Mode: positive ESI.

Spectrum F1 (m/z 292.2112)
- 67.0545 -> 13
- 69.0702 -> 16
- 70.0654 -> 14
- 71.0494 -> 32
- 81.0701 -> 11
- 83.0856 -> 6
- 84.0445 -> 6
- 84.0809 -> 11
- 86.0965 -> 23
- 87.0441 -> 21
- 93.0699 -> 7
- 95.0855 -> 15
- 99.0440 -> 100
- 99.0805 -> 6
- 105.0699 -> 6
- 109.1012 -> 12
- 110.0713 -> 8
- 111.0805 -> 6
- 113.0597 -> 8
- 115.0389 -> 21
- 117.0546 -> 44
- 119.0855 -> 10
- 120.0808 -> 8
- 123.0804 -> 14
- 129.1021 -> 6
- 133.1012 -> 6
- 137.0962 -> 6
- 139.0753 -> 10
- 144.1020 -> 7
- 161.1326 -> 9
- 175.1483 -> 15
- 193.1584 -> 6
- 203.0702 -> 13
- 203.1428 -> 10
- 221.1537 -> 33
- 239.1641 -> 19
The ion is C14H30NO5+. RT = 201 s.
Peak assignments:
67.0545 C5H7+
69.0702 C5H9+
71.0494 C4H7O+
81.0701 C6H9+
83.0856 C6H11+
87.0441 C4H7O2+
93.0699 C7H9+ (loss of C7H21NO5)
95.0855 C7H11+ (loss of C7H19NO5)
99.0440 C5H7O2+ (loss of C9H23NO3)
99.0805 C6H11O+ (loss of C8H19NO4)
105.0699 C8H9+ (loss of C6H21NO5)
109.1012 C8H13+ (loss of C6H17NO5)
111.0805 C7H11O+ (loss of C7H19NO4)
113.0597 C6H9O2+ (loss of C8H21NO3)
115.0389 C5H7O3+ (loss of C9H23NO2)
117.0546 C5H9O3+ (loss of C9H21NO2)
119.0855 C9H11+ (loss of C5H19NO5)
123.0804 C8H11O+ (loss of C6H19NO4)
137.0962 C9H13O+ (loss of C5H17NO4)
139.0753 C8H11O2+ (loss of C6H19NO3)
161.1326 C12H17+ (loss of C2H13NO5)
175.1483 C13H19+ (loss of CH11NO5)
193.1584 C13H21O+ (loss of CH9NO4)
203.1428 C14H19O+ (loss of H11NO4)
221.1537 C14H21O2+ (loss of H9NO3)
239.1641 C14H23O3+ (loss of 2 H2O + NH3)

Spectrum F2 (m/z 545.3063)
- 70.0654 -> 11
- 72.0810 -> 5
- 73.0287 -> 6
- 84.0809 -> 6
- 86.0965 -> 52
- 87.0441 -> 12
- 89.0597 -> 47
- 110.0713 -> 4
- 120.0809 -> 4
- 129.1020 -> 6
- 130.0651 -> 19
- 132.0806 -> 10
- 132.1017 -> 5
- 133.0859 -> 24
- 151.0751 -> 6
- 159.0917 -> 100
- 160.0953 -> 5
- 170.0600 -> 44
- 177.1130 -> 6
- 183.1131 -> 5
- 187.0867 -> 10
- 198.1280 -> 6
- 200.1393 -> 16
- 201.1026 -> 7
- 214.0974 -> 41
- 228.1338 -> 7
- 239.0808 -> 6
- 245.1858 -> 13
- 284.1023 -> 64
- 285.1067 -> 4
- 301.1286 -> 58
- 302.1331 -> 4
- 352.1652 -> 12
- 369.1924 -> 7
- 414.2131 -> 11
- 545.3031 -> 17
Ion C27H41N6O6+, likely [M+H]+ of C27H40N6O6; structure open. RT = 230 s.
Peak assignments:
70.0654 C4H8N+
72.0810 C4H10N+
73.0287 C3H5O2+
84.0809 C5H10N+
86.0965 C5H12N+
87.0441 C4H7O2+
110.0713 C5H8N3+
129.1020 C6H13N2O+
130.0651 C9H8N+
132.0806 C9H10N+
132.1017 C6H14NO2+
151.0751 C9H11O2+
159.0917 C10H11N2+
170.0600 C11H8NO+
183.1131 C9H15N2O2+
187.0867 C11H11N2O+
198.1280 C14H16N+
200.1393 C9H18N3O2+
201.1026 C12H13N2O+
214.0974 C12H12N3O+
228.1338 C10H18N3O3+
239.0808 C14H11N2O2+
245.1858 C12H25N2O3+
284.1023 C15H14N3O3+
301.1286 C15H17N4O3+
352.1652 C20H22N3O3+ (loss of C7H19N3O3)
369.1924 C20H25N4O3+ (loss of C7H16N2O3)
414.2131 C21H28N5O4+ (loss of C6H13NO2)
545.3031 C27H41N6O6+ (precursor)

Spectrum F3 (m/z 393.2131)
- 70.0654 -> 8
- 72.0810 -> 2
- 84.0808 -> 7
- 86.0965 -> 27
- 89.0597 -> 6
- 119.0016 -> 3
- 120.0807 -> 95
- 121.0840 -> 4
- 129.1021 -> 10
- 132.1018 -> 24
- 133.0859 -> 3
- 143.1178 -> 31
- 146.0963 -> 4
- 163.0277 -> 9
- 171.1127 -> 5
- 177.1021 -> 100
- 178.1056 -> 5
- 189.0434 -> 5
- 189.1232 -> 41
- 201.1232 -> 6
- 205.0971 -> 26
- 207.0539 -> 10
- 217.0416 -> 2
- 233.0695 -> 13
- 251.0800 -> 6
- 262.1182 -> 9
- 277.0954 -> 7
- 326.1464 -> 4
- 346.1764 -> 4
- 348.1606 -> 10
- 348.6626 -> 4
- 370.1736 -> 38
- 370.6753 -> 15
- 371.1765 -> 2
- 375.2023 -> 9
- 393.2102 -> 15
Ion C19H29N4O5+, likely [M+H]+ of C19H28N4O5; structure open. RT = 190 s.
Peak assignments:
70.0654 C4H8N+
84.0808 C5H10N+
86.0965 C5H12N+
120.0807 C8H10N+
129.1021 C6H13N2O+
132.1018 C6H14NO2+
143.1178 C7H15N2O+
171.1127 C8H15N2O2+
177.1021 C10H13N2O+
189.1232 C8H17N2O3+
201.1232 C9H17N2O3+ (loss of C10H12N2O2)
205.0971 C11H13N2O2+ (loss of C8H16N2O3)
262.1182 C13H16N3O3+ (loss of C6H13NO2)
346.1764 C18H24N3O4+ (loss of CH5NO)
375.2023 C19H27N4O4+ (loss of H2O)
393.2102 C19H29N4O5+ (precursor)

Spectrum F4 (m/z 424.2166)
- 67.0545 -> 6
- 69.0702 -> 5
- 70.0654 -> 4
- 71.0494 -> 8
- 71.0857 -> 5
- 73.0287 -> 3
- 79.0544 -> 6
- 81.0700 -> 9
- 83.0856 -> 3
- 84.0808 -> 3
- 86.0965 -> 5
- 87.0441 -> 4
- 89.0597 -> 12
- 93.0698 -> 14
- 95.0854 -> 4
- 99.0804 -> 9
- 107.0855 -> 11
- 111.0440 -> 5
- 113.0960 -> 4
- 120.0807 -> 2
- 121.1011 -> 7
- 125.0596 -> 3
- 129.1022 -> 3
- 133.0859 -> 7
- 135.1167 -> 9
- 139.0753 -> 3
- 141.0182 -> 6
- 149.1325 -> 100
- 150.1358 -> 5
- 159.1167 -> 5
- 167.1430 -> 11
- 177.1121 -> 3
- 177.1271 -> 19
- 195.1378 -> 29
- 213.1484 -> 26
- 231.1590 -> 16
Ion C18H34NO10+, likely [M+NH4]+ of C18H30O10; structure open. RT = 195 s.
Peak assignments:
67.0545 C5H7+
69.0702 C5H9+
71.0494 C4H7O+
71.0857 C5H11+
79.0544 C6H7+
81.0700 C6H9+
89.0597 C4H9O2+
93.0698 C7H9+
95.0854 C7H11+
99.0804 C6H11O+
107.0855 C8H11+
111.0440 C6H7O2+
121.1011 C9H13+
135.1167 C10H15+
141.0182 C6H5O4+
149.1325 C11H17+
159.1167 C12H15+
167.1430 C11H19O+
177.1271 C12H17O+
195.1378 C12H19O2+
213.1484 C12H21O3+
231.1590 C12H23O4+ (loss of C6H11NO6)

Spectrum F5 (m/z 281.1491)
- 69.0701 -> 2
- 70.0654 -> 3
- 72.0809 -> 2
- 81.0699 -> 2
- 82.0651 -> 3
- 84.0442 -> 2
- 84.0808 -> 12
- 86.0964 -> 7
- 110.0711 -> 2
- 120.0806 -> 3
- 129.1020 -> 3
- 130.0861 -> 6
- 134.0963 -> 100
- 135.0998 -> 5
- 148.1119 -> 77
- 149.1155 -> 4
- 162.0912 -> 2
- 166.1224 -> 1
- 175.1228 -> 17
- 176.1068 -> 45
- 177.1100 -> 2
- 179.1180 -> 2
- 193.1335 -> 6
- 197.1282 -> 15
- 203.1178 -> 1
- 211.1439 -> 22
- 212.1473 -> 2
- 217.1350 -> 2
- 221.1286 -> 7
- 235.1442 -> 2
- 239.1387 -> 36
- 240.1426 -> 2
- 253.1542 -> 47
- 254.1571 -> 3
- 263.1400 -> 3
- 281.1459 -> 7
Ion C14H21N2O4+, likely [M+H]+ of C14H20N2O4; structure open. Likely class: Carboxylic acids and derivatives. RT = 197 s.
Structure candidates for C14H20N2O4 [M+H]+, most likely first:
CC(=O)NC(CCCCn1c(C)ccc1C=O)C(=O)O (in silico) (14%)
CC(=O)NC1C=CC(CCC(NC(C)=O)C(=O)O)C=C1 (9%)
CC(=O)NC(CCCCn1cccc1C(C)=O)C(=O)O (in silico) (4%)
other (73%)
Peak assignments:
84.0808 C5H10N+ (loss of C9H11NO4)
86.0964 C5H12N+ (loss of C9H9NO4)
130.0861 C6H12NO2+ (loss of C8H9NO2)
134.0963 C9H12N+ (loss of C5H9NO4)
148.1119 C10H14N+ (loss of C4H7NO4)
175.1228 C11H15N2+ (loss of C3H6O4)
176.1068 C11H14NO+ (loss of C3H7NO3)
193.1335 C11H17N2O+ (loss of C3H4O3)
197.1282 C10H17N2O2+ (loss of C4H4O2)
211.1439 C11H19N2O2+ (loss of C3H2O2)
221.1286 C12H17N2O2+ (loss of C2H4O2)
239.1387 C12H19N2O3+ (loss of C2H2O)
253.1542 C13H21N2O3+ (loss of CO)

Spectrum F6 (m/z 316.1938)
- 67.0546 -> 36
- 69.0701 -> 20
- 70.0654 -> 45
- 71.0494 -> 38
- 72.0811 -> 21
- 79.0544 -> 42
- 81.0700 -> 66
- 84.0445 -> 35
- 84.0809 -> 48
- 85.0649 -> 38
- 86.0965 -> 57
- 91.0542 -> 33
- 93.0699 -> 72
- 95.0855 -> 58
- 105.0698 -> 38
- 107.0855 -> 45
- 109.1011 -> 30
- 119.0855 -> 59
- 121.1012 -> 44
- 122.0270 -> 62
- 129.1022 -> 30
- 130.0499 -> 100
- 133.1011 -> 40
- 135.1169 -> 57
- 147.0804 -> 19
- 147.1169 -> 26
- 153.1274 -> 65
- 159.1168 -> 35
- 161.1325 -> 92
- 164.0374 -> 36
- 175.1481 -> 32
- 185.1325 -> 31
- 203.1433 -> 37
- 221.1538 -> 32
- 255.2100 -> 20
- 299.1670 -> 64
The ion is C16H30NO3S+. RT = 230 s.
Peak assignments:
67.0546 C5H7+
69.0701 C5H9+
70.0654 C4H8N+
71.0494 C4H7O+
72.0811 C4H10N+
79.0544 C6H7+
81.0700 C6H9+
84.0445 C4H6NO+
84.0809 C5H10N+
85.0649 C5H9O+
86.0965 C5H12N+
91.0542 C7H7+
93.0699 C7H9+
95.0855 C7H11+
105.0698 C8H9+
107.0855 C8H11+
109.1011 C8H13+
119.0855 C9H11+ (loss of C7H19NO3S)
121.1012 C9H13+ (loss of C7H17NO3S)
122.0270 C3H8NO2S+ (loss of C13H22O)
130.0499 C5H8NO3+ (loss of C11H22S)
135.1169 C10H15+ (loss of C6H15NO3S)
147.0804 C10H11O+ (loss of C6H19NO2S)
147.1169 C11H15+ (loss of C5H15NO3S)
153.1274 C10H17O+ (loss of C6H13NO2S)
159.1168 C12H15+ (loss of C4H15NO3S)
161.1325 C12H17+ (loss of C4H13NO3S)
164.0374 C5H10NO3S+ (loss of C11H20)
175.1481 C13H19+ (loss of C3H11NO3S)
185.1325 C14H17+ (loss of C2H13NO3S)
203.1433 C14H19O+ (loss of C2H11NO2S)
221.1538 C14H21O2+ (loss of C2H9NOS)
299.1670 C16H27O3S+ (loss of NH3)

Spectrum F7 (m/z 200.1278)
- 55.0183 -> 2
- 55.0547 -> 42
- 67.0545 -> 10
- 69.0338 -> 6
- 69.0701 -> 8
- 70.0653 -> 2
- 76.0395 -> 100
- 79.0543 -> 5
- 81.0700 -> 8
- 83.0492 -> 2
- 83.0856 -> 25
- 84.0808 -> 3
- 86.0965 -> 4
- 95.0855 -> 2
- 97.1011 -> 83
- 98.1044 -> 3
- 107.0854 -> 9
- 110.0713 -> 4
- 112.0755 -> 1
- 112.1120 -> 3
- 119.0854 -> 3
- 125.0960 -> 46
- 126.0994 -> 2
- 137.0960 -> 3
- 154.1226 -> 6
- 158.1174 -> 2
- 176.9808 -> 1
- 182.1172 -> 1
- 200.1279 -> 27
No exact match. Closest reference: 3-hydroxynonanoyl glycine, CCCCCCC(O)CC(=O)NCC(=O)O ([M+H-H2O]+ 214.1438), shifted by -14.0157 (-CH2). Ion formula C10H18NO3+. The scaffold is a hypothesis. RT = 202 s.
Peak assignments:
55.0183 C3H3O+ (loss of C7H15NO2)
55.0547 C4H7+ (loss of C6H11NO3)
67.0545 C5H7+ (loss of C5H11NO3)
69.0338 C4H5O+ (loss of C6H13NO2)
69.0701 C5H9+ (loss of C5H9NO3)
76.0395 C2H6NO2+ (loss of C8H12O)
79.0543 C6H7+ (loss of C4H11NO3)
81.0700 C6H9+ (loss of C4H9NO3)
83.0492 C5H7O+ (loss of C5H11NO2)
83.0856 C6H11+ (loss of C4H7NO3)
86.0965 C5H12N+ (loss of C5H6O3)
95.0855 C7H11+ (loss of C3H7NO3)
97.1011 C7H13+ (loss of C3H5NO3)
107.0854 C8H11+ (loss of C2H7NO3)
119.0854 C9H11+ (loss of CH7NO3)
125.0960 C8H13O+ (loss of C2H5NO2)
154.1226 C9H16NO+ (loss of CH2O2)
182.1172 C10H16NO2+ (loss of H2O)
200.1279 C10H18NO3+ (precursor)

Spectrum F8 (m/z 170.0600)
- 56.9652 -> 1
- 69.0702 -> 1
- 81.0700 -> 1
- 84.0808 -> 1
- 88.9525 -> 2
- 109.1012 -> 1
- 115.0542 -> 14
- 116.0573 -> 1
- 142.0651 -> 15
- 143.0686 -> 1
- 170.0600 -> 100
The ion is C11H8NO+. RT = 217 s.
Structure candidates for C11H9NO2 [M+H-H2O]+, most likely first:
Indoleacrylic acid, O=C(O)C=Cc1c[nH]c2ccccc12 (30%)
3-amino-2-naphthoic acid, Nc1cc2ccccc2cc1C(=O)O (4%)
other (66%)
Peak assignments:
115.0542 C9H7+ (loss of C2HNO)
142.0651 C10H8N+ (loss of CO)
170.0600 C11H8NO+ (precursor)

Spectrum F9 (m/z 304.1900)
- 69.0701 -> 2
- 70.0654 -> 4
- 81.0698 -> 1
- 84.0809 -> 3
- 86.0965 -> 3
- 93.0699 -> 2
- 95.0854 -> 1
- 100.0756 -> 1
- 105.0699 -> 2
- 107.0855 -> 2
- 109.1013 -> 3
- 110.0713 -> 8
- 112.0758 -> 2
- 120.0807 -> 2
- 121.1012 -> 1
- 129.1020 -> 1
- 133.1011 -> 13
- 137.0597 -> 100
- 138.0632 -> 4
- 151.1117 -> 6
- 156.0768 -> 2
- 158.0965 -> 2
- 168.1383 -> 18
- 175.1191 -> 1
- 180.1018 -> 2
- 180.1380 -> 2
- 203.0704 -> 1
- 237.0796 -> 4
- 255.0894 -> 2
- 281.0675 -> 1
The ion is C18H26NO3+. Likely class: Phenols. RT = 221 s.
Peak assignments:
137.0597 C8H9O2+ (loss of C10H17NO)
151.1117 C10H15O+ (loss of C8H11NO2)
168.1383 C10H18NO+ (loss of C8H8O2)

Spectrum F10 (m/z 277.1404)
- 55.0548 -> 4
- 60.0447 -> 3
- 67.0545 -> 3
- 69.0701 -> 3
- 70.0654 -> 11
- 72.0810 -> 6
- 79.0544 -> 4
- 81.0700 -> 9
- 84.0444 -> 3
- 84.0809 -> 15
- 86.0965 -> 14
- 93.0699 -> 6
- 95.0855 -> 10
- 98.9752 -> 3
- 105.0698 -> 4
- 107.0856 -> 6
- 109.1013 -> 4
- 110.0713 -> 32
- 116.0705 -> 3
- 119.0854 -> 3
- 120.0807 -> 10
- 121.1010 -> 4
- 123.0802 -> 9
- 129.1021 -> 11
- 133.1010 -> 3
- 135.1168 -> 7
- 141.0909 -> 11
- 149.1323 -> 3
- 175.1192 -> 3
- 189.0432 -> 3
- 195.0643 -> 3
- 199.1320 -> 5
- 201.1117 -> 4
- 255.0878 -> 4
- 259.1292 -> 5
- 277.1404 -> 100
Formula only (level 4): C12H16N6O2, [M+H]+. RT = 222 s.
Peak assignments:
55.0548 C4H7+
60.0447 C2H6NO+
67.0545 C5H7+
69.0701 C5H9+
70.0654 C4H8N+
72.0810 C4H10N+
79.0544 C6H7+ (loss of C6H10N6O2)
81.0700 C6H9+ (loss of C6H8N6O2)
84.0444 C4H6NO+ (loss of C8H11N5O)
84.0809 C5H10N+ (loss of C7H7N5O2)
86.0965 C5H12N+ (loss of C7H5N5O2)
93.0699 C7H9+ (loss of C5H8N6O2)
95.0855 C7H11+ (loss of C5H6N6O2)
105.0698 C8H9+ (loss of C4H8N6O2)
107.0856 C8H11+ (loss of C4H6N6O2)
109.1013 C8H13+ (loss of C4H4N6O2)
110.0713 C5H8N3+ (loss of C7H9N3O2)
116.0705 C5H10NO2+ (loss of C7H7N5)
120.0807 C8H10N+ (loss of C4H7N5O2)
123.0802 C8H11O+ (loss of C4H6N6O)
129.1021 C6H13N2O+ (loss of C6H4N4O)
141.0909 C8H13O2+ (loss of C4H4N6)
259.1292 C12H15N6O+ (loss of H2O)
277.1404 C12H17N6O2+ (precursor)

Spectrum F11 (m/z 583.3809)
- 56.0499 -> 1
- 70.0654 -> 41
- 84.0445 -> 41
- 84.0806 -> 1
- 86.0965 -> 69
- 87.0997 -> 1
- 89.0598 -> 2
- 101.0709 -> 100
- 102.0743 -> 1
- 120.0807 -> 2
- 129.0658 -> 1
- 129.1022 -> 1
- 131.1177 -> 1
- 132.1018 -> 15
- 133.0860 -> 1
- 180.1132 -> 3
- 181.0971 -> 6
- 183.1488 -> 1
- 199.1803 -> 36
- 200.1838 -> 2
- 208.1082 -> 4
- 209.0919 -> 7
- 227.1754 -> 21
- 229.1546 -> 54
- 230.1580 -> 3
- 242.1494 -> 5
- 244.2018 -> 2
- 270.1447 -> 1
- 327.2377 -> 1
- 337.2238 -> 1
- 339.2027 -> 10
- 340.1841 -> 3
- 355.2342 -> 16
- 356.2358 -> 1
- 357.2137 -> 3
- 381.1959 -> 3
Ion C28H51N6O7+, likely [M+H]+ of C28H50N6O7; structure open. Likely class: Polypeptides. RT = 194 s.
Peak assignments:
70.0654 C4H8N+
84.0445 C4H6NO+
86.0965 C5H12N+
101.0709 C4H9N2O+
132.1018 C6H14NO2+
181.0971 C9H13N2O2+
199.1803 C11H23N2O+
209.0919 C10H13N2O3+
227.1754 C12H23N2O2+
229.1546 C11H21N2O3+
242.1494 C11H20N3O3+
339.2027 C16H27N4O4+
355.2342 C17H31N4O4+

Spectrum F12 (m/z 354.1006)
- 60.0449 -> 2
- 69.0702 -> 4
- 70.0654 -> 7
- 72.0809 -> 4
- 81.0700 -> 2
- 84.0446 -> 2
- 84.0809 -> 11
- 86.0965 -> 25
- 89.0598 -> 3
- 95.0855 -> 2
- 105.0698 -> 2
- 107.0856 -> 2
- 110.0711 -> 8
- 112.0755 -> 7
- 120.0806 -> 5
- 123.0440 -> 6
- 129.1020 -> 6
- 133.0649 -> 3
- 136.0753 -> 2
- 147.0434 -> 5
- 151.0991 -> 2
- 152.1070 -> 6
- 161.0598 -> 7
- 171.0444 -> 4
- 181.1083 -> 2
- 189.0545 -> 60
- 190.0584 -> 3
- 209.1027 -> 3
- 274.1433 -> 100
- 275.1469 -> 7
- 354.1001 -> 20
Ion C16H20NO6S+, likely [M+H]+ of C16H19NO6S; structure open. RT = 226 s.
Structure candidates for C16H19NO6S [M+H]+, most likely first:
O=C(C=CC=Cc1ccc(O)c(OS(=O)(=O)O)c1)N1CCCCC1 (in silico) (8%)
O=C(C=CC=Cc1ccc(OS(=O)(=O)O)c(O)c1)N1CCCCC1 (in silico) (7%)
other (85%)
Peak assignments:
69.0702 C5H9+
70.0654 C4H8N+
72.0809 C4H10N+
84.0809 C5H10N+
86.0965 C5H12N+
112.0755 C6H10NO+
120.0806 C8H10N+
123.0440 C7H7O2+
147.0434 C9H7O2+
152.1070 C9H14NO+
161.0598 C10H9O2+ (loss of C6H11NO4S)
189.0545 C11H9O3+ (loss of C5H11NO3S)
274.1433 C16H20NO3+ (loss of SO3)
354.1001 C16H20NO6S+ (precursor)

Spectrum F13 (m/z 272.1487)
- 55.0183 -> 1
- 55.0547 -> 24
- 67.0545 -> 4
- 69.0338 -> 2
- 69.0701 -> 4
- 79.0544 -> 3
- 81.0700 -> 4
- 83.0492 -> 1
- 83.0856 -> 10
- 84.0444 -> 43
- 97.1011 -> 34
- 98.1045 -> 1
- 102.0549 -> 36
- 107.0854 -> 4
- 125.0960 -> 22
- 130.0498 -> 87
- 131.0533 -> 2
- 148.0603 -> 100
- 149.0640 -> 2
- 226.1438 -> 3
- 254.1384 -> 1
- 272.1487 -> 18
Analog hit: 3-hydroxylauroyl glutamic acid | CCCCCCCCCC(O)CC(=O)NC(CCC(=O)O)C(=O)O | [M+H-H2O]+ | delta -56.0626 | -C4H8. Ion formula C13H22NO5+. RT = 207 s.
Peak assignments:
55.0183 C3H3O+
55.0547 C4H7+
67.0545 C5H7+
69.0701 C5H9+
79.0544 C6H7+ (loss of C7H15NO5)
81.0700 C6H9+ (loss of C7H13NO5)
83.0856 C6H11+ (loss of C7H11NO5)
84.0444 C4H6NO+ (loss of C9H16O4)
97.1011 C7H13+ (loss of C6H9NO5)
102.0549 C4H8NO2+ (loss of C9H14O3)
107.0854 C8H11+ (loss of C5H11NO5)
125.0960 C8H13O+ (loss of C5H9NO4)
130.0498 C5H8NO3+ (loss of C8H14O2)
148.0603 C5H10NO4+ (loss of C8H12O)
226.1438 C12H20NO3+ (loss of CH2O2)
254.1384 C13H20NO4+ (loss of H2O)
272.1487 C13H22NO5+ (precursor)

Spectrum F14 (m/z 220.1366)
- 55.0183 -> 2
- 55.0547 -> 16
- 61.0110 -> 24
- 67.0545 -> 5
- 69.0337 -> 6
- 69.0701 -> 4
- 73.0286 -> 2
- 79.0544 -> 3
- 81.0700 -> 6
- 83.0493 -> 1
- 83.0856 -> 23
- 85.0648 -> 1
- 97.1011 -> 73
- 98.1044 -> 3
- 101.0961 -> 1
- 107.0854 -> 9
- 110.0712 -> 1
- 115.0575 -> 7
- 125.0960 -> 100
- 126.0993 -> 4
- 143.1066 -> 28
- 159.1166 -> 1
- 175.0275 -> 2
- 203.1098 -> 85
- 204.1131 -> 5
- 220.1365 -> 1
The ion is C10H22NO2S+. Likely class: Lactones. RT = 205 s.
Peak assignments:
55.0547 C4H7+ (loss of C6H15NO2S)
61.0110 C2H5S+ (loss of C8H17NO2)
67.0545 C5H7+ (loss of C5H15NO2S)
69.0337 C4H5O+ (loss of C6H17NOS)
81.0700 C6H9+ (loss of C4H13NO2S)
83.0856 C6H11+ (loss of C4H11NO2S)
97.1011 C7H13+ (loss of C3H9NO2S)
107.0854 C8H11+ (loss of C2H11NO2S)
115.0575 C6H11S+ (loss of C4H11NO2)
125.0960 C8H13O+ (loss of C2H9NOS)
143.1066 C8H15O2+ (loss of C2H7NS)
203.1098 C10H19O2S+ (loss of NH3)
220.1365 C10H22NO2S+ (precursor)

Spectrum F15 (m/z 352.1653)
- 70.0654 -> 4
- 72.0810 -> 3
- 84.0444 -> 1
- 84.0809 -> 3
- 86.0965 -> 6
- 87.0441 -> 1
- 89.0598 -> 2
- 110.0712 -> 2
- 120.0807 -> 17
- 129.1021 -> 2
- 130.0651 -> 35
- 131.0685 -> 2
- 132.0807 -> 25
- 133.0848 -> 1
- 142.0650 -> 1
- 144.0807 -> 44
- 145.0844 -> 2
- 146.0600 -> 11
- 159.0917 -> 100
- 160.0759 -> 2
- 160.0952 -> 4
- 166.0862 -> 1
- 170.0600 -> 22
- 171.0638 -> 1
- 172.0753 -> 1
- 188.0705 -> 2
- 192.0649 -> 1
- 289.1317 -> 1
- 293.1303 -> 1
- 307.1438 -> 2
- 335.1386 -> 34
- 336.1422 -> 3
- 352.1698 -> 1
C20H21N3O3, seen as [M+H]+. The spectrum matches Trp-Phe, NC(Cc1c[nH]c2ccccc12)C(=O)NC(Cc1ccccc1)C(=O)O (MSI level 2). RT = 199 s.
Peak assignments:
120.0807 C8H10N+ phenylalanine immonium
130.0651 C9H8N+ indolylmethyl (quinolinium)
132.0807 C9H10N+ (piece *Cc1c[nH]c2ccccc12)
142.0650 C10H8N+
144.0807 C10H10N+
146.0600 C9H8NO+
159.0917 C10H11N2+ tryptophan immonium
160.0759 C10H10NO+ (loss of C10H12N2O2)
166.0862 C9H12NO2+ (piece *NC(Cc1ccccc1)C(=O)O)
170.0600 C11H8NO+ (loss of C9H14N2O2)
172.0753 C11H10NO+ (loss of C9H12N2O2)
188.0705 C11H10NO2+ (loss of C9H12N2O)
192.0649 C10H10NO3+ (piece *C(=O)NC(Cc1ccccc1)C(=O)O)
307.1438 C19H19N2O2+ (loss of CH3NO)
335.1386 C20H19N2O3+ (loss of NH3)

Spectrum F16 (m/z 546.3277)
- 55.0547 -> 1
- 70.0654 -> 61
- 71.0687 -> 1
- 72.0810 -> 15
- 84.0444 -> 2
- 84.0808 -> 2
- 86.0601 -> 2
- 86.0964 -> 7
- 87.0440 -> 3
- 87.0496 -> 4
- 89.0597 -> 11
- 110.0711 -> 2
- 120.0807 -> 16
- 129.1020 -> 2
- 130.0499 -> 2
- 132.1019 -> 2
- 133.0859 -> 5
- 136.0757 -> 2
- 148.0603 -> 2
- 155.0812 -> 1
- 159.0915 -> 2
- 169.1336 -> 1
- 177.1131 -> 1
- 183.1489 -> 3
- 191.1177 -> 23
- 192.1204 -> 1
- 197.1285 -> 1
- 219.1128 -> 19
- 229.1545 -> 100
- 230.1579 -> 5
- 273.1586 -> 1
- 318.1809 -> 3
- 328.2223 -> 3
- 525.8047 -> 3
The ion is C28H44N5O6+. Likely class: Polypeptides. RT = 209 s.
Peak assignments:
70.0654 C4H8N+
72.0810 C4H10N+
86.0964 C5H12N+
120.0807 C8H10N+
191.1177 C11H15N2O+
219.1128 C12H15N2O2+
229.1545 C11H21N2O3+

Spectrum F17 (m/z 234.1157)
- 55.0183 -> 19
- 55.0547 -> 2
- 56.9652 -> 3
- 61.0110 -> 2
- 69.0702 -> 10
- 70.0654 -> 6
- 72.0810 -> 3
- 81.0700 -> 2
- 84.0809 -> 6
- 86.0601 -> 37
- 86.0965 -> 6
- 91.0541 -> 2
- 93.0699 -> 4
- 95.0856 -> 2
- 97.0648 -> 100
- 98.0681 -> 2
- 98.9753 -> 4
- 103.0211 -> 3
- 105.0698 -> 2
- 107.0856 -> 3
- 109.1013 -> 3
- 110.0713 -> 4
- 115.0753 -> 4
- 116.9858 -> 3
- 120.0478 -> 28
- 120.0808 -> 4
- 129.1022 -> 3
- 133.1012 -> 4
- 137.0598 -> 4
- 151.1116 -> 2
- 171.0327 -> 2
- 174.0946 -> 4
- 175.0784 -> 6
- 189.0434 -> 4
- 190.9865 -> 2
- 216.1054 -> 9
Ion C10H20NO3S+, likely [M+H]+ of C10H19NO3S; structure open. Likely class: Fatty Acyls. RT = 189 s.
Structure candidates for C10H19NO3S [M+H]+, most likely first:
CCC(O)C(C)C(=O)SCCNC(C)=O (14%)
S-(2-acetamidoethyl) (3S)-3-hydroxyhexanethioate, CCCC(O)CC(=O)SCCNC(C)=O (in silico) (12%)
CCCCC(O)C(=O)SCCNC(C)=O (in silico) (3%)
other (71%)
Peak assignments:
55.0183 C3H3O+ (loss of C7H17NO2S)
69.0702 C5H9+ (loss of C5H11NO3S)
70.0654 C4H8N+ (loss of C6H12O3S)
84.0809 C5H10N+ (loss of C5H10O3S)
86.0601 C4H8NO+ (loss of C6H12O2S)
86.0965 C5H12N+ (loss of C5H8O3S)
97.0648 C6H9O+ (loss of C4H11NO2S)
120.0478 C4H10NOS+ (loss of C6H10O2)
137.0598 C8H9O2+ (loss of C2H11NOS)
174.0946 C8H16NOS+ (loss of C2H4O2)
175.0784 C8H15O2S+ (loss of C2H5NO)
216.1054 C10H18NO2S+ (loss of H2O)

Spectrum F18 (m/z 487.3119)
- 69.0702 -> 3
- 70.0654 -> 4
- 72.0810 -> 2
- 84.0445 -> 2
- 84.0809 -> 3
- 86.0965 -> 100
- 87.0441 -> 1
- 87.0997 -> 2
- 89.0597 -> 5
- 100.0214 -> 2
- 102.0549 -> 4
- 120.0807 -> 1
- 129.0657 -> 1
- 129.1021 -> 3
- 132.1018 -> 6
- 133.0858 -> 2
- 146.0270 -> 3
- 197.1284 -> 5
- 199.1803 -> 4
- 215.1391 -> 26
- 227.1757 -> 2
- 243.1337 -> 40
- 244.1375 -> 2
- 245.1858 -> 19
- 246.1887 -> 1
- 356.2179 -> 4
Ion C23H43N4O7+, likely [M+H]+ of C23H42N4O7; structure open. RT = 200 s.
Structure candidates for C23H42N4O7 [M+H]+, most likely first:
CCC(C)C(N)C(=O)NC(CCC(=O)O)C(=O)NC(C(=O)NC(CC(C)C)C(=O)O)C(C)CC (in silico) (6%)
CCC(C)C(N)C(=O)NC(CCC(=O)O)C(=O)NC(C(=O)NC(C(=O)O)C(C)CC)C(C)CC (in silico) (5%)
other (89%)
Peak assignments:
86.0965 C5H12N+
89.0597 C4H9O2+
102.0549 C4H8NO2+
132.1018 C6H14NO2+
197.1284 C10H17N2O2+
215.1391 C10H19N2O3+
243.1337 C11H19N2O4+
245.1858 C12H25N2O3+

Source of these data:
Species: Homo sapiens
Acquired on: Q Exactive
Study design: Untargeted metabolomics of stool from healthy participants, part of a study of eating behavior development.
Sample: material: stool; clinical group: healthy; method: C18 RP-UHPLC, Q Exactive, positive mode; extract: ethanol-water (9:1)
Title: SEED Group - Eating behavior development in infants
